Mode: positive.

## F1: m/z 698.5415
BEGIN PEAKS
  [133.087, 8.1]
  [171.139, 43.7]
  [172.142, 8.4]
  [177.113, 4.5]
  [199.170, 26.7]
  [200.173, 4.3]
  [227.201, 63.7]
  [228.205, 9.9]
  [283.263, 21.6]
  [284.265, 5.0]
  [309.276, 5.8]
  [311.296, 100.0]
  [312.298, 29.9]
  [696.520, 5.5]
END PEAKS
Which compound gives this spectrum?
Likely formula C36H72O11 ([M+NH4]+, ion C36H76NO11+). Confidence 0.95. It comes off at 8.0 min.
Structure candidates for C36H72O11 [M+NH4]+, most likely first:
CCCCCCCCCCCCCCCCCC(=O)OCCOCCOCCOCCOCCOCCOCCOCCOCCO, p=48%
not listed, p=52%
Assigned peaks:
171.139: C10H19O2+
177.113: C8H17O4+
199.170: C12H23O2+
227.201: C14H27O2+
311.296: C20H39O2+

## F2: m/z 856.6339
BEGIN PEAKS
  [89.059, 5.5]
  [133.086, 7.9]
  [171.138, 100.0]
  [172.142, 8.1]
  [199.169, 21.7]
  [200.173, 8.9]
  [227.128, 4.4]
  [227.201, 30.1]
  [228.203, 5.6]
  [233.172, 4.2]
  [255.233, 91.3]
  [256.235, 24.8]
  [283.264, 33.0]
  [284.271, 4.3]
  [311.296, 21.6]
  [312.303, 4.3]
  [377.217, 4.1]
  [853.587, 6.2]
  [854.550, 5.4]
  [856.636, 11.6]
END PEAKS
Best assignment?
Likely formula C44H86O14 ([M+NH4]+, ion C44H90NO14+). Confidence 0.91. It comes off at 8.4 min.
Structure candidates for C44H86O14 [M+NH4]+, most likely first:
CCCCCCCCCCCC(=O)OCCOCCOCCOCCOCCOCCOCCOCCOCCOCCOCCOC(=O)CCCCCCCCC, p=25%
CCCCCCCCCCCCCC(=O)OCCOCCOCCOCCOCCOCCOCCOCCOCCOCCOCCOC(=O)CCCCCCC (in silico), p=16%
not listed, p=59%
Assigned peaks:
89.059: C4H9O2+
133.086: C6H13O3+
171.138: C10H19O2+
199.169: C12H23O2+
227.128: C12H19O4+
227.201: C14H27O2+
255.233: C16H31O2+
311.296: C20H39O2+
377.217: C18H33O8+
856.636: precursor

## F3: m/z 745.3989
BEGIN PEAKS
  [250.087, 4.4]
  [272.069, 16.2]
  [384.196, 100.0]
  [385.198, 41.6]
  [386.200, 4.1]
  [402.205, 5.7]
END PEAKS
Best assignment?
Composition C48H54N2NaO4+; not identified further. Confidence 0.92. It comes off at 7.2 min.
Assigned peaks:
250.087: C16H12NO2+

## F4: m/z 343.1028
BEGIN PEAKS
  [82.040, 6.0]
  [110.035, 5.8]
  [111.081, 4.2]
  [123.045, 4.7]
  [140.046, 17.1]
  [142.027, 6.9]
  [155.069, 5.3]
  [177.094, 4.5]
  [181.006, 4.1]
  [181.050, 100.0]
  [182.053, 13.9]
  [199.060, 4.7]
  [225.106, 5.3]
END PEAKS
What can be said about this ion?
Composition C15H19O9+; not identified further. Confidence 0.98. It comes off at 2.9 min.
Assigned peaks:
111.081: C7H11O+
123.045: C7H7O2+
140.046: C7H8O3+•
155.069: C8H11O3+
181.050: C9H9O4+
199.060: C9H11O5+

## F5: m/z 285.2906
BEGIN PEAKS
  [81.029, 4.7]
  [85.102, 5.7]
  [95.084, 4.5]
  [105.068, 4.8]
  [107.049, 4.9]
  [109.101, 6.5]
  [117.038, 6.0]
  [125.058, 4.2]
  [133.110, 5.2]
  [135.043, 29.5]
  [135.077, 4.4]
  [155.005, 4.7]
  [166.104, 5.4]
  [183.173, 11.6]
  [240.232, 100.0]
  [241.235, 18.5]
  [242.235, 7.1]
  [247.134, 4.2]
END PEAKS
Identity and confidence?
Likely formula C17H36N2O ([M+H]+, ion C17H37N2O+). Confidence 0.97. It comes off at 4.8 min.
Structure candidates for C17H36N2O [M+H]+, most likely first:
N-[2-(dimethylamino)ethyl]tridecanamide, CCCCCCCCCCCCC(=O)NCCN(C)C, p=16%
N-[3-(Dimethylamino)propyl]dodecanamide, CCCCCCCCCCCC(=O)NCCCN(C)C, p=10%
N-[3-(ethylamino)propyl]dodecanamide, CCCCCCCCCCCC(=O)NCCCNCC, p=6%
not listed, p=68%
Assigned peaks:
85.102: C6H13+
109.101: C8H13+
240.232: C15H30NO+

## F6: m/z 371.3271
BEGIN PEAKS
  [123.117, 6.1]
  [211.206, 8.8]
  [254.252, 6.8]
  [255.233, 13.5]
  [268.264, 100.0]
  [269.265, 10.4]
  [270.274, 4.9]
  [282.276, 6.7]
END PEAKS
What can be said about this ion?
Composition C21H43N2O3+; not identified further. Confidence 0.99. It comes off at 5.7 min.
Assigned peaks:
123.117: C9H15+
211.206: C14H27O+
255.233: C16H31O2+
268.264: C17H34NO+

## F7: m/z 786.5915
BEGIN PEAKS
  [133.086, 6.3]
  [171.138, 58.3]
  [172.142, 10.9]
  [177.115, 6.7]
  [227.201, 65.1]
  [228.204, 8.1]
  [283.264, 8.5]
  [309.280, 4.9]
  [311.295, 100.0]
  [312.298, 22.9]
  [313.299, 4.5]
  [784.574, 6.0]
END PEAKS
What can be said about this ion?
Likely formula C40H80O13 ([M+NH4]+, ion C40H84NO13+). Confidence 0.94. It comes off at 8.0 min.
Structure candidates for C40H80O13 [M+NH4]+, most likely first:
CCCCCCCCCCCCCCCCCC(=O)OCCOCCOCCOCCOCCOCCOCCOCCOCCOCCOCCO, p=50%
CC(C)CCCCCCCCCCCCCCC(=O)OCCOCCOCCOCCOCCOCCOCCOCCOCCOCCOCCO (in silico), p=3%
not listed, p=47%
Assigned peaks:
133.086: C6H13O3+
171.138: C10H19O2+
227.201: C14H27O2+
309.280: C20H37O2+
311.295: C20H39O2+

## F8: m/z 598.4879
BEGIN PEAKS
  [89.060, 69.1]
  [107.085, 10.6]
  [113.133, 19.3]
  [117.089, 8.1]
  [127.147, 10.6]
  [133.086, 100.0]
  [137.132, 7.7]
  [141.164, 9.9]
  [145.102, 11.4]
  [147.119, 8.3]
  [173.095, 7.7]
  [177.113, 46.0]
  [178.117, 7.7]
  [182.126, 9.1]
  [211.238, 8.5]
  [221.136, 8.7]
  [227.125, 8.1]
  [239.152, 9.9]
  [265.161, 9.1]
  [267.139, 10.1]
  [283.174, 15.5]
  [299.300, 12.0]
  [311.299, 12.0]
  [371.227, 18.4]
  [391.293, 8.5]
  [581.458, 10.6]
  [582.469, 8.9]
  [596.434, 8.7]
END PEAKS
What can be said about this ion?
Likely formula C31H64O9 ([M+NH4]+, ion C31H68NO9+). Confidence 0.99. It comes off at 7.5 min.
Structure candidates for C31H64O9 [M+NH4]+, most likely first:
CCCCCCCCCCCCCCCOCCOCCOCCOCCOCCOCCOCCOCCO, p=30%
CC(C)CCCC(C)CCCC(C)CCOCCOCCOCCOCCOCCOCCOCCOCCO, p=6%
CCCCCCC(C)CCCCCCCOCCOCCOCCOCCOCCOCCOCCOCCO (in silico), p=3%
not listed, p=61%
Assigned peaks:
107.085: C8H11+
113.133: C8H17+
137.132: C10H17+
141.164: C10H21+
145.102: C11H13+
173.095: C12H13O+
283.174: C12H27O7+
371.227: C16H35O9+

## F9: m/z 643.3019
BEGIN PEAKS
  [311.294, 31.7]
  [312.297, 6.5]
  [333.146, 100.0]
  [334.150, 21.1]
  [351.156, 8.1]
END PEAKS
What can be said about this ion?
Composition C40H44NaO6+; not identified further. Confidence 1.00. It comes off at 7.1 min.
Assigned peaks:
333.146: C20H22NaO3+
351.156: C20H24NaO4+

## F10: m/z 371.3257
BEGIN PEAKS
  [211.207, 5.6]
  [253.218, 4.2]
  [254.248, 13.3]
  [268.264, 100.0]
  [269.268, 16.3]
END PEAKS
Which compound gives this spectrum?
Composition C21H43N2O3+; not identified further. Confidence 0.99. It comes off at 5.3 min.
Assigned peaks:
211.207: C14H27O+
254.248: C16H32NO+
268.264: C17H34NO+

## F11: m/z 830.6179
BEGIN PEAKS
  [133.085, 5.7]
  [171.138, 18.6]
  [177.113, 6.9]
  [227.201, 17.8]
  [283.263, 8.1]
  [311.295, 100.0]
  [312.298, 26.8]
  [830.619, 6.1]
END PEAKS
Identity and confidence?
Likely formula C42H84O14 ([M+NH4]+, ion C42H88NO14+). Confidence 0.94. It comes off at 7.9 min.
Structure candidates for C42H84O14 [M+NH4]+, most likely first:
CCCCCCCCCCCCCCCCCC(=O)OCCOCCOCCOCCOCCOCCOCCOCCOCCOCCOCCOCCO, p=49%
CC(CCC(C(=O)OCCOCCOCCOCCOCCOCCOCCOCCOCCOCCOCCOCCO)C(C)CC(C)(C)C)CC(C)(C)C, p=3%
not listed, p=48%
Assigned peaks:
133.085: C6H13O3+
171.138: C10H19O2+
177.113: C8H17O4+
227.201: C14H27O2+
311.295: C20H39O2+
830.619: precursor

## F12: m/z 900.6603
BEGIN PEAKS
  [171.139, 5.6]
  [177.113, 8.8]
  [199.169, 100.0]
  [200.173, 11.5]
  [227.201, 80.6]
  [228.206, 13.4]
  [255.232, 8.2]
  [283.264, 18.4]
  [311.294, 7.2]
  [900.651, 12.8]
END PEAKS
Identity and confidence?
Likely formula C46H90O15 ([M+NH4]+, ion C46H94NO15+). Confidence 0.91. It comes off at 8.3 min.
Structure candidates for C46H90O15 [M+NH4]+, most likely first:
CCCCCCCCCCCC(=O)OCCOCCOCCOCCOCCOCCOCCOCCOCCOCCOCCOCCOC(=O)CCCCCCCCC, p=48%
CCCCCCCCCCCCCC(=O)OCCOCCOCCOCCOCCOCCOCCOCCOCCOCCOCCOCCOC(=O)CCCCCCC (in silico), p=8%
not listed, p=44%
Assigned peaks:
171.139: C10H19O2+
177.113: C8H17O4+
199.169: C12H23O2+
227.201: C14H27O2+
255.232: C16H31O2+
311.294: C20H39O2+

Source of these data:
Organism or sample type: Homo sapiens
Mass spectrometer: maXis
Clinical group: transplant recipients, chronic illness
Side: Left
Time: lab visit
Treatment: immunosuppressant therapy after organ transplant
Material: hand skin swab
Extract: methanol 100%
Method: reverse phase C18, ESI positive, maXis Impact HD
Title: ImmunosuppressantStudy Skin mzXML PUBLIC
